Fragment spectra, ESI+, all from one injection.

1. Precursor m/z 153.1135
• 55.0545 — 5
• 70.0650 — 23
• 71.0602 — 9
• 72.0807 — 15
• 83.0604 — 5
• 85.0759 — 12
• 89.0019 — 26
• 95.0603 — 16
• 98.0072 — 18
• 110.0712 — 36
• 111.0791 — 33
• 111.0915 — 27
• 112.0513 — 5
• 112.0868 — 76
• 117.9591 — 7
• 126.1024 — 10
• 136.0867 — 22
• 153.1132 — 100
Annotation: Composition C7H13N4+; not identified further. Confidence 1.00. It comes off at 8.2 min.
Fragment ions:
- m/z 55.0545 C4H7+ (loss of C3H6N4)
- m/z 70.0650 C4H8N+ (loss of C3H5N3)
- m/z 71.0602 C3H7N2+ (loss of C4H6N2)
- m/z 72.0807 C4H10N+ (loss of C3H3N3)
- m/z 83.0604 C4H7N2+ (loss of C3H6N2)
- m/z 85.0759 C4H9N2+ (loss of C3H4N2)
- m/z 95.0603 C5H7N2+ (loss of C2H6N2)
- m/z 110.0712 C5H8N3+ (loss of C2H5N)
- m/z 111.0915 C6H11N2+ (loss of CH2N2)
- m/z 112.0868 C5H10N3+ (loss of C2H3N)
- m/z 126.1024 C6H12N3+ (loss of HCN)
- m/z 136.0867 C7H10N3+ (loss of NH3)
- m/z 153.1132 C7H13N4+ (precursor)

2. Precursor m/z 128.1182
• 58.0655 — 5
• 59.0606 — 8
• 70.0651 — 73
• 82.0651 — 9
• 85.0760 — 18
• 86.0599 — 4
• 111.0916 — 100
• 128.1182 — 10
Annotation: Ion C6H14N3+, likely [M+H]+ of C6H13N3; structure open. Confidence 0.91. It comes off at 8.2 min.
Fragment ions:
- m/z 58.0655 C3H8N+ (loss of C3H6N2)
- m/z 59.0606 C2H7N2+ (loss of C4H7N)
- m/z 70.0651 C4H8N+ (loss of C2H6N2)
- m/z 82.0651 C5H8N+ (loss of CH6N2)
- m/z 85.0760 C4H9N2+ (loss of C2H5N)
- m/z 111.0916 C6H11N2+ (loss of NH3)
- m/z 128.1182 C6H14N3+ (precursor)
Ranked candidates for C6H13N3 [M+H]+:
- 0.23 2-(2-methyl-4,5-dihydroimidazol-1-yl)ethanamine, CC1=NCCN1CCN
- 0.06 (2-methyl-1,4,5,6-tetrahydropyrimidin-6-yl)methanamine, CC1=NCCC(CN)N1
- 0.04 2,6-dimethyl-1,4,5,6-tetrahydropyrimidin-4-amine, CC1=NC(N)CC(C)N1
- 0.67 other

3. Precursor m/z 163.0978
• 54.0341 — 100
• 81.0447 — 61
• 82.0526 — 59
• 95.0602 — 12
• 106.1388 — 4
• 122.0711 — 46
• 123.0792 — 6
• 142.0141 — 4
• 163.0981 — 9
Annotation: Composition C8H11N4+; not identified further. Confidence 1.00. It comes off at 8.2 min.
Fragment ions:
- m/z 54.0341 C3H4N+
- m/z 81.0447 C4H5N2+ (loss of C4H6N2)
- m/z 95.0602 C5H7N2+ (loss of C3H4N2)
- m/z 122.0711 C6H8N3+ (loss of C2H3N)
- m/z 163.0981 C8H11N4+ (precursor)

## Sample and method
Sample origin: Mus musculus
Instrument: Q Exactive
Study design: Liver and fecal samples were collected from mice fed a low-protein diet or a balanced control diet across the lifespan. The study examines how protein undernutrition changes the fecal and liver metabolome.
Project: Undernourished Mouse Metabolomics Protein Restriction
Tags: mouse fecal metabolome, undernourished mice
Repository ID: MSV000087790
